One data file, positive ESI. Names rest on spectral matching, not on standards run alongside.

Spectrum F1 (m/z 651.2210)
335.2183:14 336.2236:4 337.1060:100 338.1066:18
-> Ion formula C36H36NaO10+; adduct and structure open. (p = 0.98). Elutes at 306 s.
Annotated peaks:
- m/z 337.1060 C20H17O5+

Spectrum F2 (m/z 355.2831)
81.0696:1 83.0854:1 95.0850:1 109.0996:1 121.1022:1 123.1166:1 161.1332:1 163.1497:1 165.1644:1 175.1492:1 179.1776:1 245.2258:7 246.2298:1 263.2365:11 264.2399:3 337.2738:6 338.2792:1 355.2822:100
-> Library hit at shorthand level: MG 18:2 | C21H38O4 | [M+H]+. The chain is known only by its carbons and double bonds. (monoacylglycerol). Elutes at 403 s.
Annotated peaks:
- m/z 81.0696 C6H9+
- m/z 83.0854 C6H11+
- m/z 95.0850 C7H11+
- m/z 123.1166 C9H15+
- m/z 161.1332 C12H17+
- m/z 165.1644 C12H21+
- m/z 245.2258 C18H29+
- m/z 263.2365 C18H31O+ (C3H8O3 lost)
- m/z 337.2738 C21H37O3+ (H2O lost)
- m/z 355.2822 C21H39O4+ (precursor)

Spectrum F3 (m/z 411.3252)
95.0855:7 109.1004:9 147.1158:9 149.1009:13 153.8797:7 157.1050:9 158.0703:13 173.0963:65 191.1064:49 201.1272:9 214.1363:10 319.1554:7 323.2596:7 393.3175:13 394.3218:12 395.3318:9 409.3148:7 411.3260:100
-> Ion formula C28H43O2+; adduct and structure open. Class: Steroids and steroid derivatives. (p = 0.99). Elutes at 455 s.
Annotated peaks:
- m/z 95.0855 C7H11+
- m/z 109.1004 C8H13+
- m/z 147.1158 C11H15+
- m/z 173.0963 C12H13O+
- m/z 191.1064 C12H15O2+
- m/z 201.1272 C14H17O+
- m/z 394.3218 C28H42O+•
- m/z 411.3260 C28H43O2+ (precursor)
Chance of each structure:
- Ergosterol peroxide, CC(C)C(C)C=CC(C)C1CCC2C1(C)CCC1C23C=CC2(CC(O)CCC12C)OO3 as [M+H-H2O]+, p=30%
- 3beta,5alpha-dihydroxyergosta-7,22-dien-6-one, CC(C)C(C)C=CC(C)C1CCC2C3=CC(=O)C4(O)CC(O)CCC4(C)C3CCC21C as [M+H-H2O]+, p=11%
- (6alpha,22E)-6-Hydroxy-4,7,22-ergostatrien-3-one, CC(C)C(C)C=CC(C)C1CCC2C3=CC(O)C4=CC(=O)CCC4(C)C3CCC21C as [M+H]+, p=5%
- cyathisterone, CC(C)C(C)C=CC(C)C1CCC2C3=CC(=O)C4CC(=O)CCC4(C)C3CCC21C as [M+H]+, p=5%
- other, p=49%

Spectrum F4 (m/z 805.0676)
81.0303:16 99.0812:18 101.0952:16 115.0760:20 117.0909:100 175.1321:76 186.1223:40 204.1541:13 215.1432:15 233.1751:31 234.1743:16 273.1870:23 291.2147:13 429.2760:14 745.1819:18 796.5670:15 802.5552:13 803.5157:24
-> Not annotated. Elutes at 521 s.

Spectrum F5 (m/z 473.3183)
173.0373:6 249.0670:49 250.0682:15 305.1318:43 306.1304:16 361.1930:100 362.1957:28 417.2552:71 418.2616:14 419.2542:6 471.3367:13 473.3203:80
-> Likely formula C29H45O3P ([M+H]+, ion C29H46O3P+). Class: Benzene and substituted derivatives. (p = 0.92). Elutes at 500 s.
Annotated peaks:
- m/z 249.0670 C13H14O3P+
- m/z 361.1930 C21H30O3P+
- m/z 417.2552 C25H38O3P+ (C4H8 lost)
- m/z 473.3203 C29H46O3P+ (precursor)
Chance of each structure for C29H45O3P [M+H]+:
- CC(C)(C)c1ccc(OP(C)(=O)Oc2ccc(C(C)(C)C)cc2C(C)(C)C)c(C(C)(C)C)c1, p=25%
- bis(2,4-ditert-butylphenyl) methyl phosphite, COP(Oc1ccc(C(C)(C)C)cc1C(C)(C)C)Oc1ccc(C(C)(C)C)cc1C(C)(C)C, p=14%
- Cc1cc(C(C)(C)C)c(OP(O)Oc2ccc(C(C)(C)C)cc2C(C)(C)C)c(C(C)(C)C)c1, p=11%
- other, p=50%

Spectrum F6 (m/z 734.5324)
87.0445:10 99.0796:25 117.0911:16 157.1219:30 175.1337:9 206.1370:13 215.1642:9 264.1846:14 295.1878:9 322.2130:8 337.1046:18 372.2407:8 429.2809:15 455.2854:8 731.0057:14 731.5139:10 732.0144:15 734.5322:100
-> Likely formula C44H73NO6 ([M+Na]+, ion C44H73NNaO6+). Class: Steroids and steroid derivatives. This ion alone may not settle the call. (p = 0.90). Elutes at 544 s.
Annotated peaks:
- m/z 87.0445 C4H7O2+
- m/z 99.0796 C6H11O+
- m/z 117.0911 C6H13O2+
- m/z 157.1219 C9H17O2+
- m/z 175.1337 C9H19O3+
- m/z 215.1642 C12H23O3+
- m/z 295.1878 C15H28NaO4+
- m/z 322.2130 C19H30O4+•
- m/z 337.1046 C18H18NaO5+
- m/z 734.5322 C44H73NNaO6+ (precursor)

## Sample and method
Species: Homo sapiens
MS platform: maXis
Preparation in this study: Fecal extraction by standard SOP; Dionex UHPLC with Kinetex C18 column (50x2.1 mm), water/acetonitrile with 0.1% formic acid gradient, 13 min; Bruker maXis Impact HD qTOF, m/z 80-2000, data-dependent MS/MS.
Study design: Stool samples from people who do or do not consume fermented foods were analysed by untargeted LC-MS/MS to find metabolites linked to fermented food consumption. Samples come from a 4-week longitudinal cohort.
Material: feces
Project: Danone fermentation study
Keywords: fecal, fermentation, fermented foods
